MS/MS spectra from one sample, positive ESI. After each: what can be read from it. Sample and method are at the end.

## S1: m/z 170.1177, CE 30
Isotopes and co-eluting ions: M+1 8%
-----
- 55.018,4 [C3H3O+]
- 55.055,33 [C4H7+]
- 57.070,10 [C4H9+]
- 67.054,24 [C5H7+]
- 69.034,8 [C4H5O+]
- 69.070,10 [C5H9+]
- 79.054,27 [C6H7+ loss of C3H9NO2]
- 81.070,13 [C6H9+ loss of C3H7NO2]
- 83.086,60 [C6H11+ loss of C3H5NO2]
- 86.060,11 [C4H8NO+ loss of C5H8O]
- 93.058,3
- 93.070,15 [C7H9+ loss of C2H7NO2]
- 97.101,98 [C7H13+ loss of C2H3NO2]
- 100.076,5 [C5H10NO+ loss of C4H6O]
- 100.112,10 [C6H14N+ loss of C3H2O2]
- 107.086,74 [C8H11+ loss of CH5NO2]
- 109.101,11 [C8H13+ loss of CH3NO2]
- 124.112,46 [C8H14N+ loss of CH2O2]
- 125.096,100 [C8H13O+ loss of CH3NO]
- 135.081,44 [C9H11O+ loss of H2O + NH3]
- 142.123,49 [C8H16NO+ loss of CO]
- 152.107,9 [C9H14NO+ loss of H2O]
- 153.091,24 [C9H13O2+ loss of NH3]
- 170.118,82 [precursor]
-----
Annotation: Ion formula C9H16NO2+; adduct and structure open. tR 13.1 min.

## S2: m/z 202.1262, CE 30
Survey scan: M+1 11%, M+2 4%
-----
- 58.065,1
- 65.006,9
- 72.081,1
- 79.054,4 [C6H7+]
- 81.070,3 [C6H9+]
- 82.065,6 [C5H8N+]
- 93.070,13 [C7H9+]
- 95.086,2 [C7H11+]
- 96.081,5 [C6H10N+]
- 114.956,4
- 121.101,7 [C9H13+ loss of CH7NOS]
- 132.967,3
- 138.128,37 [C9H16N+ loss of CH4OS]
- 178.960,4
- 202.126,100 [precursor]
-----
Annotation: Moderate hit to 9-methanesulfinylnonanenitrile, CS(=O)CCCCCCCCC#N; C10H19NOS as [M+H]+. The formula is firmer than the structure. Compound class: Organosulfur compounds / Sulfoxides. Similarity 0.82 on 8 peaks. tR 13.1 min.

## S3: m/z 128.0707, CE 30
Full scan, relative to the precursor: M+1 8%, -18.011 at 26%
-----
- 82.065,93 [C5H8N+ loss of CH2O2]
- 86.060,18 [C4H8NO+ loss of C2H2O]
- 100.076,22 [C5H10NO+ loss of CO]
- 128.071,100 [precursor]
-----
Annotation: Ion formula C6H10NO2+; adduct and structure open. Likely class: Carboxylic acids and derivatives. tR 13.1 min.
Possible structures for C6H9NO2 [M+H]+ (probability): N-(1-acetylcyclopropyl)formamide, CC(=O)C1(NC=O)CC1: 0.14; something else: 0.86

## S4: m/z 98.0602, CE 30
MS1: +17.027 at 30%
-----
- 55.054,18 [C4H7+ loss of HNCO]
- 70.065,39 [C4H8N+ loss of CO]
- 76.964,5
- 81.033,4 [C5H5O+ loss of NH3]
- 98.060,100 [precursor]
-----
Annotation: Ion formula C5H8NO+; adduct and structure open. May be an in-source fragment. tR 13.1 min.

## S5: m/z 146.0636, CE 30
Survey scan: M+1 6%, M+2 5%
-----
- 54.005,9
- 55.055,68 [C4H7+ loss of C2H5NOS]
- 59.933,7
- 61.011,82 [C2H5S+ loss of C4H7NO]
- 65.006,15 [CH5OS+ loss of C5H7N]
- 72.081,42 [C4H10N+ loss of C2H2OS]
- 81.033,12 [C5H5O+ loss of CH7NS]
- 82.065,54 [C5H8N+ loss of CH4OS]
- 87.026,48 [C4H7S+ loss of C2H5NO]
- 98.060,49 [C5H8NO+ loss of CH4S]
- 101.042,67 [C5H9S+ loss of CH3NO]
- 112.113,11
- 129.037,16 [C6H9OS+ loss of NH3]
- 146.064,100 [precursor]
-----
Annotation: Ion formula C6H12NOS+; adduct and structure open. Likely class: Sulfoxides. tR 13.1 min.

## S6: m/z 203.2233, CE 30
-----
- 58.066,5 [C3H8N+]
- 72.081,8 [C4H10N+]
- 84.081,6 [C5H10N+]
- 112.112,74
- 129.139,100 [C7H17N2+ from *CCCCNCCCN]
- 139.131,7
- 203.223,23 [precursor]
-----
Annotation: Neutral formula C10H26N4 ([M+H]+); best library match Spermine, SMILES N(CCCN)CCCCNCCCN. Compound class: Organic nitrogen compounds > Organonitrogen compounds. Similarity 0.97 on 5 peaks. tR 13.1 min.

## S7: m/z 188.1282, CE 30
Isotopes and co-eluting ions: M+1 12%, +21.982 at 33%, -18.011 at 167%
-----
- 65.006,5
- 67.054,7 [C5H7+]
- 79.054,15 [C6H7+]
- 81.070,3 [C6H9+]
- 82.065,3 [C5H8N+]
- 83.086,8 [C6H11+]
- 97.101,23 [C7H13+ loss of C2H5NO3]
- 107.086,30 [C8H11+ loss of CH7NO3]
- 124.112,37 [C8H14N+ loss of CH2O2 + H2O]
- 125.096,32 [C8H13O+ loss of CH5NO2]
- 135.081,22 [C9H11O+ loss of 2 H2O + NH3]
- 142.123,23 [C8H16NO+ loss of CH2O2]
- 152.107,7 [C9H14NO+ loss of 2 H2O]
- 153.091,19 [C9H13O2+ loss of H2O + NH3]
- 170.118,100 [C9H16NO2+ loss of H2O]
-----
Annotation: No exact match. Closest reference: Azelaic acid, O=C(O)CCCCCCCC(=O)O ([M+H]+ 189.1121), shifted by -0.9840 (+HN -O). Ion C9H18NO3+, neutral C9H17NO3. The link is tentative. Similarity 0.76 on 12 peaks. tR 13.1 min.

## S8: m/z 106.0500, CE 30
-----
- 53.008,8
- 60.045,100 [C2H6NO+ loss of CH2O2]
- 64.927,32
- 71.084,8
- 101.976,8
-----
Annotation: Ion C3H8NO3+, likely [M+H]+ of C3H7NO3; structure open. Likely class: Carboxylic acids and derivatives. tR 13.1 min.
Possible structures for C3H7NO3 [M+H]+ (probability): SERINE, NC(CO)C(=O)O: 0.30; something else: 0.70

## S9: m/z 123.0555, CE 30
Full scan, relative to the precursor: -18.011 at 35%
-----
- 56.896,1
- 80.050,13 [C5H6N+ loss of HNCO]
- 96.044,3 [C5H6NO+ loss of HCN]
- 123.055,100 [precursor]
-----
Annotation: Ion C6H7N2O+, likely [M+H]+ of C6H6N2O; structure open. tR 13.1 min.
Possible structures for C6H6N2O [M+H]+ (probability): Nicotinamide, NC(=O)c1cccnc1: 0.48; Isonicotinamide, NC(=O)c1ccncc1: 0.21; something else: 0.31

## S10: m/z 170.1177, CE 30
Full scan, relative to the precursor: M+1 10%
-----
- 55.018,5 [C3H3O+]
- 55.055,35 [C4H7+]
- 57.070,9 [C4H9+]
- 67.054,23 [C5H7+]
- 69.034,9 [C4H5O+]
- 79.054,25 [C6H7+ loss of C3H9NO2]
- 81.070,7 [C6H9+ loss of C3H7NO2]
- 83.086,62 [C6H11+ loss of C3H5NO2]
- 86.060,12 [C4H8NO+ loss of C5H8O]
- 92.049,5 [C6H6N+ loss of C3H10O2]
- 93.070,16 [C7H9+ loss of C2H7NO2]
- 97.101,98 [C7H13+ loss of C2H3NO2]
- 100.112,12 [C6H14N+ loss of C3H2O2]
- 107.086,75 [C8H11+ loss of CH5NO2]
- 109.101,12 [C8H13+ loss of CH3NO2]
- 124.112,41 [C8H14N+ loss of CH2O2]
- 125.096,100 [C8H13O+ loss of CH3NO]
- 135.081,45 [C9H11O+ loss of H2O + NH3]
- 141.001,4
- 142.123,41 [C8H16NO+ loss of CO]
- 152.108,4 [C9H14NO+ loss of H2O]
- 153.091,29 [C9H13O2+ loss of NH3]
- 170.117,90 [precursor]
-----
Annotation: Ion formula C9H16NO2+; adduct and structure open. tR 13.2 min.

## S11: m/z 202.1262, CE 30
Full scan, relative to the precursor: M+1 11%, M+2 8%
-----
- 55.055,1
- 65.006,9
- 72.081,3
- 79.054,5 [C6H7+]
- 81.070,4 [C6H9+]
- 82.065,5 [C5H8N+]
- 93.070,15 [C7H9+]
- 95.085,4 [C7H11+]
- 96.081,6 [C6H10N+]
- 114.956,4
- 121.101,8 [C9H13+ loss of CH7NOS]
- 132.967,3
- 138.128,41 [C9H16N+ loss of CH4OS]
- 178.960,5
- 202.126,100 [precursor]
-----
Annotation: C10H19NOS, [M+H]+: 9-methanesulfinylnonanenitrile or an isomer (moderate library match). CS(=O)CCCCCCCCC#N. Belongs to Organosulfur compounds > Sulfoxides. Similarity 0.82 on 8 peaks. tR 13.2 min.

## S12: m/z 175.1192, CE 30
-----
- 60.056,56
- 70.065,61 [C4H8N+]
- 112.087,5
- 116.071,52 [C5H10NO2+ from *CCCC(N)C(=O)O]
- 130.066,4
- 130.098,14 [C5H12N3O+ loss of CH3NO]
- 151.939,4
- 158.093,18 [C6H12N3O2+ loss of NH3]
- 170.998,4
- 175.119,100 [precursor]
-----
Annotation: Neutral formula C6H14N4O2 ([M+H]+); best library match Arginine, SMILES NC(N)=NCCCC(N)C(=O)O. Isomers are not excluded. Belongs to Carboxylic acids and derivatives. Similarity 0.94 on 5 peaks. tR 13.2 min.

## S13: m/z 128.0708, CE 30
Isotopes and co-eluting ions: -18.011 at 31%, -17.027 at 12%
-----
- 82.065,83 [C5H8N+ loss of CH2O2]
- 86.061,11 [C4H8NO+ loss of C2H2O]
- 87.934,10
- 100.076,17 [C5H10NO+ loss of CO]
- 110.061,10 [C6H8NO+ loss of H2O]
- 116.135,11
- 128.071,100 [precursor]
-----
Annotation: Ion formula C6H10NO2+; adduct and structure open. tR 13.2 min.

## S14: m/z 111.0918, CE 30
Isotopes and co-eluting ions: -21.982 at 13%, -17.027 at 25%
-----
- 68.050,12 [C4H6N+ loss of C2H5N]
- 70.065,13 [C4H8N+ loss of C2H3N]
- 83.061,3 [C4H7N2+ loss of C2H4]
- 99.964,2
- 102.902,2
- 111.092,100 [precursor]
-----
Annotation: Ion formula C6H11N2+; adduct and structure open. tR 13.2 min.

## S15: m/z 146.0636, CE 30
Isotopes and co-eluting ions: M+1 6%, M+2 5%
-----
- 55.055,73 [C4H7+ loss of C2H5NOS]
- 56.896,9
- 61.011,100 [C2H5S+ loss of C4H7NO]
- 64.945,8
- 65.006,19 [CH5OS+ loss of C5H7N]
- 72.081,38 [C4H10N+ loss of C2H2OS]
- 81.034,14 [C5H5O+ loss of CH7NS]
- 82.065,65 [C5H8N+ loss of CH4OS]
- 87.026,46 [C4H7S+ loss of C2H5NO]
- 98.060,47 [C5H8NO+ loss of CH4S]
- 101.042,61 [C5H9S+ loss of CH3NO]
- 112.112,16
- 146.064,81 [precursor]
-----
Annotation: Ion formula C6H12NOS+; adduct and structure open. Likely class: Sulfoxides. tR 13.2 min.

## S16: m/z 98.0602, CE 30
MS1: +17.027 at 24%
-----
- 55.055,8 [C4H7+ loss of HNCO]
- 70.028,6 [C3H4NO+ loss of C2H4]
- 70.065,27 [C4H8N+ loss of CO]
- 94.882,6
- 94.986,5
- 98.060,100 [precursor]
-----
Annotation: Ion formula C5H8NO+; adduct and structure open. May be an in-source fragment. tR 13.2 min.

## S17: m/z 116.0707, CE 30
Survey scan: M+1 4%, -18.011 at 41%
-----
- 70.065,100 [C4H8N+ loss of CH2O2]
- 116.071,29 [precursor]
-----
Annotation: Ion formula C5H10NO2+; adduct and structure open. Likely class: Carboxylic acids and derivatives. May be an in-source fragment. tR 13.2 min.

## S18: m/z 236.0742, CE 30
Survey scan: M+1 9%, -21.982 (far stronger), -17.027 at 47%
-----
- 141.000,30 [C6H5O2S+ loss of C6H9N]
- 217.804,7
- 217.825,13
- 219.048,100 [C12H11O2S+ loss of NH3]
-----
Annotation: Ion formula C12H14NO2S+; adduct and structure open. tR 13.2 min.

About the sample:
Sample origin: Arabidopsis thaliana
Acquired on: Thermo Q Exactive HF hybrid Orbitrap
Method: HILIC amide, positive mode
Material: plant tissue
Title: Arabidopsis Nit1 knockout metabolomics
